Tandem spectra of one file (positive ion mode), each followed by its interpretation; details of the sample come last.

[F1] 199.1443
(81.0701,196) = C6H9+ (loss of C4H10N2O2)
(97.1013,419) = C7H13+ (loss of C3H6N2O2)
(98.0966,239) = C6H12N+ (loss of C4H7NO2)
(107.0857,169) = C8H11+ (loss of C2H8N2O2)
(109.1014,191) = C8H13+ (loss of C2H6N2O2)
(111.1170,133) = C8H15+ (loss of C2H4N2O2)
(112.0758,97) = C6H10NO+ (loss of C4H9NO)
(135.0805,215) = C9H11O+ (loss of CH8N2O)
(138.1279,398) = C9H16N+ (loss of CH3NO2)
(140.1071,640) = C8H14NO+ (loss of C2H5NO)
(141.1470,209)
(153.0911,163) = C9H13O2+ (loss of CH6N2)
(154.1228,1000) = C9H16NO+ (loss of CH3NO)
(156.1385,238) = C9H18NO+ (loss of HNCO)
(163.0758,116)
(181.0861,146)
(182.1177,164) = C10H16NO2+ (loss of NH3)
(199.1445,164) = C10H19N2O2+ (precursor)
ID: Ion formula C10H19N2O2+; adduct and structure open. RT = 2.1 min

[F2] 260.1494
(83.0858,91) = C6H11+ (loss of C6H11NO5)
(88.0395,306) = C3H6NO2+ (loss of C9H16O3)
(95.0857,138) = C7H11+ (loss of C5H11NO5)
(106.0500,143) = C3H8NO3+ (loss of C9H14O2)
(109.1013,617) = C8H13+ (loss of C4H9NO5)
(118.0500,165) = C4H8NO3+ (loss of C8H14O2)
(127.1119,109) = C8H15O+ (loss of C4H7NO4)
(136.1123,88) = C9H14N+ (loss of C3H8O5)
(137.0963,607) = C9H13O+ (loss of C3H9NO4)
(141.0911,106) = C8H13O2+ (loss of C4H9NO3)
(154.1229,1000) = C9H16NO+ (loss of C3H6O4)
(155.1068,329) = C9H15O2+ (loss of C3H7NO3)
(156.1022,73) = C8H14NO2+ (loss of C4H8O3)
(180.1021,502) = C10H14NO2+ (loss of C2H8O3)
(198.1127,406) = C10H16NO3+ (loss of C2H6O2)
(224.1285,111) = C12H18NO3+ (loss of 2 H2O)
(242.1390,203) = C12H20NO4+ (loss of H2O)
(260.1496,186) = C12H22NO5+ (precursor)
ID: C12H22NO5+; most likely C12H21NO5 as [M+H]+. No structure assigned. RT = 2.2 min

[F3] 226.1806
(81.0701,79) = C6H9+ (loss of C7H15NO2)
(84.0810,56) = C5H10N+ (loss of C8H14O2)
(95.0856,15) = C7H11+ (loss of C6H13NO2)
(123.1169,313) = C9H15+ (loss of C4H9NO2)
(140.1435,159) = C9H18N+ (loss of C4H6O2)
(180.0658,126)
(182.1178,8)
(199.0869,7)
(209.1539,18) = C13H21O2+ (loss of NH3)
(226.1805,1000) = C13H24NO2+ (precursor)
ID: C13H24NO2+; most likely C13H23NO2 as [M+H]+. No structure assigned. RT = 2.2 min.
Structure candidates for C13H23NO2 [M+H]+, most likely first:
2,2,6,6-Tetramethyl-4-piperidinyl methacrylate, C=C(C)C(=O)OC1CC(C)(C)NC(C)(C)C1 0.30
(2,2,6,6-tetramethylpiperidin-4-yl) but-2-enoate, CC=CC(=O)OC1CC(C)(C)NC(C)(C)C1 0.16
(2,2,6,6-tetramethylpiperidin-3-yl) 2-methylprop-2-enoate, C=C(C)C(=O)OC1CCC(C)(C)NC1(C)C 0.07
(2,2,6,6-tetramethylpiperidin-4-yl) cyclopropanecarboxylate, CC1(C)CC(OC(=O)C2CC2)CC(C)(C)N1 0.06
other 0.41

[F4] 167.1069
(79.0545,106) = C6H7+ (loss of C4H8O2)
(81.0701,77) = C6H9+ (loss of C4H6O2)
(84.9599,709)
(91.0542,31)
(93.0700,126) = C7H9+ (loss of C3H6O2)
(95.0857,34)
(102.9704,183)
(105.0700,98) = C8H9+ (loss of C2H6O2)
(107.0856,1000) = C8H11+ (loss of C2H4O2)
(109.0649,245) = C7H9O+ (loss of C3H6O)
(120.9809,96)
(121.1013,329) = C9H13+ (loss of CH2O2)
(123.0441,80) = C7H7O2+ (loss of C3H8)
(131.0858,66) = C10H11+ (loss of 2 H2O)
(139.1120,52) = C9H15O+ (loss of CO)
(143.9970,61)
(149.0963,557) = C10H13O+ (loss of H2O)
(167.1066,386) = C10H15O2+ (precursor)
ID: Ion formula C10H15O2+; adduct and structure open. Possibly formed in the source. RT = 2.2 min

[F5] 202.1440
(93.0700,21)
(97.1013,47) = C7H13+ (loss of C3H7NO3)
(105.0701,25)
(107.0856,274) = C8H11+ (loss of C2H9NO3)
(109.0649,75) = C7H9O+ (loss of C3H11NO2)
(121.1013,128) = C9H13+ (loss of CH7NO3)
(131.0856,23)
(139.1118,49) = C9H15O+ (loss of CH5NO2)
(140.1071,20)
(149.0963,321) = C10H13O+ (loss of 2 H2O + NH3)
(167.1069,1000) = C10H15O2+ (loss of H2O + NH3)
(185.1174,131) = C10H17O3+ (loss of NH3)
ID: C10H20NO3+; most likely C10H16O3 as [M+NH4]+. No structure assigned. Likely class: Lactones. RT = 2.2 min.
Structure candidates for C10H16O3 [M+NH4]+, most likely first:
CC(=O)CCCCC1CCC(=O)O1 (in silico) 0.17
CC(=O)CCC1CC(=O)OC1(C)C 0.03
6,6-dimethyl-5-(2-oxopropyl)oxan-2-one, CC(=O)CC1CCC(=O)OC1(C)C 0.03
other 0.77

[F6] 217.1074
(83.0493,159) = C5H7O+ (loss of C5H10O4)
(83.0856,24)
(85.0650,33)
(87.0443,20)
(89.0234,27)
(89.0598,110) = C4H9O2+ (loss of C6H8O3)
(101.0598,141) = C5H9O2+ (loss of C5H8O3)
(111.0442,584) = C6H7O2+ (loss of C4H10O3)
(113.0598,59) = C6H9O2+ (loss of C4H8O3)
(127.0755,65) = C7H11O2+ (loss of C3H6O3)
(129.0547,232) = C6H9O3+ (loss of C4H8O2)
(155.0704,1000) = C8H11O3+ (loss of C2H6O2)
(173.0810,940) = C8H13O4+ (loss of C2H4O)
(190.0500,28)
(199.0966,115) = C10H15O4+ (loss of H2O)
(217.1075,750) = C10H17O5+ (precursor)
ID: Ion formula C10H17O5+; adduct and structure open. RT = 2.2 min

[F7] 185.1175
(79.0545,109) = C6H7+ (loss of C4H10O3)
(81.0702,123) = C6H9+ (loss of C4H8O3)
(84.9599,123)
(93.0701,155) = C7H9+ (loss of C3H8O3)
(95.0856,168) = C7H11+ (loss of C3H6O3)
(97.0649,157) = C6H9O+ (loss of C4H8O2)
(99.0805,200)
(107.0857,1000) = C8H11+ (loss of C2H6O3)
(109.0649,383) = C7H9O+ (loss of C3H8O2)
(113.0598,147) = C6H9O2+ (loss of C4H8O)
(121.1013,593) = C9H13+ (loss of CH2O2 + H2O)
(125.0600,115) = C7H9O2+ (loss of C3H8O)
(127.0755,157)
(131.0858,101) = C10H11+ (loss of 3 H2O)
(139.1120,254) = C9H15O+ (loss of CH2O2)
(149.0964,807) = C10H13O+ (loss of 2 H2O)
(167.1069,975) = C10H15O2+ (loss of H2O)
(185.1184,449) = C10H17O3+ (precursor)
ID: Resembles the [M+H]+ spectrum of Loliolide (CC1(C)CC(O)CC2(C)OC(=O)C=C12, m/z 197.1172); the precursor differs by -C. So [M+H]+ of C10H16O3. The formula is firmer than the structure. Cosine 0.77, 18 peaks. RT = 2.2 min

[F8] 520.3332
(87.0442,91) = C4H7O2+
(89.0598,1000) = C4H9O2+ from *CCOCCO
(131.0705,34) = C6H11O3+
(133.0861,742) = C6H13O3+ from *CCOCCOCCO
(175.0968,21) = C8H15O4+
(177.1124,203) = C8H17O4+ from *CCOCCOCCOCCO
(221.1388,31) = C10H21O5+ from *CCOCCOCCOCCOCCO
(283.1748,23)
(503.3066,110) = C22H47O12+ (loss of NH3)
ID: [M+NH4]+, C22H46O12, OCCOCCOCCOCCOCCOCCOCCOCCOCCOCCOCCO, undecaethylene glycol [level 2]. Belongs to Organooxygen compounds. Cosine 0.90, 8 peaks. RT = 2.2 min

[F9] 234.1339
(83.0494,33)
(89.0599,35)
(101.0599,37)
(111.0442,196) = C6H7O2+ (loss of C4H13NO3)
(113.0599,96) = C6H9O2+ (loss of C4H11NO3)
(127.0756,23)
(129.0547,71) = C6H9O3+ (loss of C4H11NO2)
(155.0705,310) = C8H11O3+ (loss of C2H9NO2)
(173.0812,457) = C8H13O4+ (loss of C2H7NO)
(199.0967,88) = C10H15O4+ (loss of H2O + NH3)
(217.1075,1000) = C10H17O5+ (loss of NH3)
ID: Ion formula C10H20NO5+; adduct and structure open. RT = 2.2 min

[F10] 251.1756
(86.0966,1000) = C5H12N+ (loss of C9H11NO2)
(88.0758,129) = C4H10NO+ from *[N+]([O-])(CC)CC
(120.0811,40) = C8H10N+ from *Nc1c(C)cccc1C
(130.0865,238) = C6H12NO2+ from *C(=O)C[N+]([O-])(CC)CC
(148.0759,47) = C9H10NO+ from *C(=O)Nc1c(C)cccc1C
(164.1074,51) = C10H14NO+ from *CC(=O)Nc1c(C)cccc1C
(229.0014,34)
(251.1756,739) = C14H23N2O2+ (precursor)
ID: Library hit: Lidocaine-N-Oxide; C14H22N2O2; [M+H]+; c1(NC(=O)C[N+]([O-])(CC)CC)c(C)cccc1C. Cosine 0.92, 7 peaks. RT = 2.2 min

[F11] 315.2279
(88.0395,13)
(101.0598,40) = C5H9O2+
(118.0500,8)
(140.1435,48) = C9H18N+ (loss of C7H13NO4)
(154.1592,104) = C10H20N+ (loss of C6H11NO4)
(168.1386,11)
(197.1651,343) = C11H21N2O+ (loss of C5H10O3)
(212.1647,25) = C12H22NO2+ (loss of C4H9NO2)
(253.1912,52) = C14H25N2O2+ (loss of C2H6O2)
(259.2018,183) = C13H27N2O3+ (loss of C3H4O)
(315.2281,1000) = C16H31N2O4+ (precursor)
ID: Ion formula C16H31N2O4+; adduct and structure open. RT = 2.2 min

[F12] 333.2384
(88.0395,48) = C3H6NO2+
(113.0598,120) = C6H9O2+
(131.0705,799) = C6H11O3+
(142.1593,130) = C9H20N+ (loss of C7H13NO5)
(168.1386,31)
(185.1651,359) = C10H21N2O+ (loss of C6H12O4)
(212.1648,262) = C12H22NO2+ (loss of C4H11NO3)
(229.1914,208) = C12H25N2O2+ (loss of C4H8O3)
(247.2019,70) = C12H27N2O3+ (loss of C4H6O2)
(333.2387,1000) = C16H33N2O5+ (precursor)
ID: C16H33N2O5+; most likely C16H32N2O5 as [M+H]+. No structure assigned. Likely class: Carboxylic acids and derivatives. RT = 2.3 min

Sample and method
Organism: Homo sapiens
MS platform: Q Exactive
Study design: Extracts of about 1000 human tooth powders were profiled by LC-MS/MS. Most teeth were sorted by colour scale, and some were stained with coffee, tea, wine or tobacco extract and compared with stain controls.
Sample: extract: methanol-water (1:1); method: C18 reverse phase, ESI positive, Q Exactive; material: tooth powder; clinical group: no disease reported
Data set: phase2 1000 teeth
Accession: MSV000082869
